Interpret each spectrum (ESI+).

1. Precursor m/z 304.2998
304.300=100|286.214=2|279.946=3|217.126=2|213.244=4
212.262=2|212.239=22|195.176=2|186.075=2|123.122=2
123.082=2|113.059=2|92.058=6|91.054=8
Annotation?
Ion formula C21H38N+; adduct and structure open. Likely class: Benzene and substituted derivatives. Confidence 0.99. Retention 356 s.
Assigned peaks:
  91.054 C7H7+
  212.239 C14H30N+ (C7H8 lost)
  304.300 C21H38N+ precursor

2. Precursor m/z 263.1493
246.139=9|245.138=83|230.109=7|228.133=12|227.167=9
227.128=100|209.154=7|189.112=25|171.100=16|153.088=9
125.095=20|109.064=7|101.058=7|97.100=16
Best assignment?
Ion C12H23O6+, likely [M+H]+ of C12H22O6; structure open. Likely class: Hydroxy acids and derivatives. Confidence 0.95. Retention 186 s.
Assigned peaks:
  97.100 C7H13+ (C5H10O6 lost)
  109.064 C7H9O+ (C5H14O5 lost)
  125.095 C8H13O+ (C4H10O5 lost)
  171.100 C9H15O3+ (C3H8O3 lost)
  189.112 C9H17O4+ (C3H6O2 lost)
  227.128 C12H19O4+ (2 H2O lost)
  245.138 C12H21O5+ (H2O lost)

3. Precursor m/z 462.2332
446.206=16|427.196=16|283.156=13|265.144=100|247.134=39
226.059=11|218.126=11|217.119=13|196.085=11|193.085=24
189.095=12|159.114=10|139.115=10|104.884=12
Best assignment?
Ion formula C21H36NO10+; adduct and structure open. Confidence 0.93. Retention 155 s.
Structure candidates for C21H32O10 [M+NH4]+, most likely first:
  dihydrophaseic acid 4-O-glucoside, CC(C=CC1(O)C2(C)COC1(C)CC(OC1OC(CO)C(O)C(O)C1O)C2)=CC(=O)O, p=0.13
  none of these, p=0.87
Assigned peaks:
  193.085 C11H13O3+
  247.134 C15H19O3+
  265.144 C15H21O4+ (C6H15NO6 lost)
  283.156 C15H23O5+ (C6H13NO5 lost)
  427.196 C21H31O9+ (H2O + NH3 lost)

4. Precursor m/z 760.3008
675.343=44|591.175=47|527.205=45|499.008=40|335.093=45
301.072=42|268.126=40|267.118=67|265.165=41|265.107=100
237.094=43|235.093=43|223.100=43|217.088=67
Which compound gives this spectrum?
Ion formula C34H50NO18+; adduct and structure open. Likely class: Lignan glycosides. Confidence 1.00. Retention 167 s.
Assigned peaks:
  217.088 C13H13O3+
  265.107 C14H17O5+
  265.165 C12H25O6+
  267.118 C21H15+
  301.072 C16H13O6+
  335.093 C20H15O5+

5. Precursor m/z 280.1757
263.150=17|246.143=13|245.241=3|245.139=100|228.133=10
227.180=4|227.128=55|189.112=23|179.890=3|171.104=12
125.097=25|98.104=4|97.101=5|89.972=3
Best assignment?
[M+NH4]+ of C12H22O6. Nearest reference: MG 9:1;O2; the fit is partial. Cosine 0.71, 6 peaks. Retention 185 s.
Assigned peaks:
  125.097 C8H13O+ (C4H13NO5 lost)
  227.128 C12H19O4+ (2 H2O + NH3 lost)
  245.139 C12H21O5+ (H2O + NH3 lost)

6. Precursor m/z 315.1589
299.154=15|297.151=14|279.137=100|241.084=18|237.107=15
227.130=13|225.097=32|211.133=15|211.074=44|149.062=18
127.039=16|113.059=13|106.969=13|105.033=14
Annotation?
Ion formula C19H23O4+; adduct and structure open. Confidence 0.98. Retention 212 s.
Assigned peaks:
  105.033 C7H5O+
  113.059 C6H9O2+
  127.039 C6H7O3+ (C13H16O lost)
  211.074 C14H11O2+ (C5H12O2 lost)
  211.133 C12H19O3+ (C7H4O lost)
  227.130 C12H19O4+ (C7H4 lost)
  241.084 C15H13O3+ (C4H10O lost)
  279.137 C19H19O2+ (2 H2O lost)
  297.151 C19H21O3+ (H2O lost)

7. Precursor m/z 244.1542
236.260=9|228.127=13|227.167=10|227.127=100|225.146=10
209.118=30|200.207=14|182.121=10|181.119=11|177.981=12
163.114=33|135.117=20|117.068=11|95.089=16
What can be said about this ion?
Ion formula C12H22NO4+; adduct and structure open. Confidence 0.98. Retention 228 s.
Assigned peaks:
  135.117 C10H15+ (C2H7NO4 lost)
  209.118 C12H17O3+ (H2O + NH3 lost)
  227.127 C12H19O4+ (NH3 lost)

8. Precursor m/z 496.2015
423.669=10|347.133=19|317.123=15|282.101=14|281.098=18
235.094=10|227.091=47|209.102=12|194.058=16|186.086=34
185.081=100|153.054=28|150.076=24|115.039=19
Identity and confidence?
Ion formula C20H34NO13+; adduct and structure open. Confidence 0.94. Retention 134 s.
Assigned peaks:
  115.039 C5H7O3+
  150.076 C5H12NO4+
  153.054 C8H9O3+
  185.081 C9H13O4+
  209.102 C8H17O6+
  227.091 C11H15O5+
  317.123 C14H21O8+ (C6H13NO5 lost)
  347.133 C15H23O9+ (C5H11NO4 lost)

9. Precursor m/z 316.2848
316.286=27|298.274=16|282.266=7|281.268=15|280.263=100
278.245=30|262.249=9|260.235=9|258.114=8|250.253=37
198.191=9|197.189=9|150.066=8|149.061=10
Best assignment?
Ion formula C18H38NO3+; adduct and structure open. Confidence 0.95. Retention 299 s.
Structure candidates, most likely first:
  FA 18:1+1O, CCCCCCCCC1OC1CCCCCCCC(=O)O as [M+NH4]+, p=0.09
  Prosopine, CC(O)CCCCCCCCCCC1CCC(O)C(CO)N1 as [M+H]+, p=0.03
  none of these, p=0.88
Assigned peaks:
  197.189 C13H25O+ (C5H13NO2 lost)
  250.253 C17H32N+ (CH6O3 lost)
  280.263 C18H34NO+ (2 H2O lost)
  298.274 C18H36NO2+ (H2O lost)
  316.286 C18H38NO3+ precursor

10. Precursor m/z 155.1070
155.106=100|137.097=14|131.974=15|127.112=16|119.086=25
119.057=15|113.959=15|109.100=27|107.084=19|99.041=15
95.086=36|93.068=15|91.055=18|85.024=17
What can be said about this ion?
Ion formula C9H15O2+; adduct and structure open. Confidence 0.99. Retention 221 s.
Structure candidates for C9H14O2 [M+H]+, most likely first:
  2-oxabicyclo[4.2.2]decan-3-one, O=C1CCC2CCC(CC2)O1, p=0.17
  Godecke, O=C1CC2(CCCCC2)CO1, p=0.10
  Octahydrocoumarin, trans-(-)-, O=C1CCC2CCCCC2O1, p=0.10
  8-methyl-2-oxaspiro[4.4]nonan-3-one, CC1CCC2(COC(=O)C2)C1, p=0.05
  none of these, p=0.58
Assigned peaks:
  91.055 C7H7+ (C2H8O2 lost)
  93.068 C7H9+ (C2H6O2 lost)
  95.086 C7H11+ (C2H4O2 lost)
  107.084 C8H11+ (CH4O2 lost)
  109.100 C8H13+ (CH2O2 lost)
  119.086 C9H11+ (2 H2O lost)
  127.112 C8H15O+ (CO lost)
  137.097 C9H13O+ (H2O lost)
  155.106 C9H15O2+ precursor

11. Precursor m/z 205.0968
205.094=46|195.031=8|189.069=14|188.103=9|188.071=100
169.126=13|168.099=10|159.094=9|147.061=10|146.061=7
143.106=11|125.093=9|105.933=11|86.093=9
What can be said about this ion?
Ion formula C11H13N2O2+; adduct and structure open. Confidence 0.98. Retention 69 s.
Assigned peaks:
  146.061 C9H8NO+ (C2H5NO lost)
  188.071 C11H10NO2+ (NH3 lost)
  205.094 C11H13N2O2+ precursor

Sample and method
Sample origin: Homo sapiens
Instrument: maXis
Sample: treatment: personal products before study; time: week 0.5; method: C18 positive ESI, maXis Q-TOF; clinical group: healthy; material: skin swab, Face
Data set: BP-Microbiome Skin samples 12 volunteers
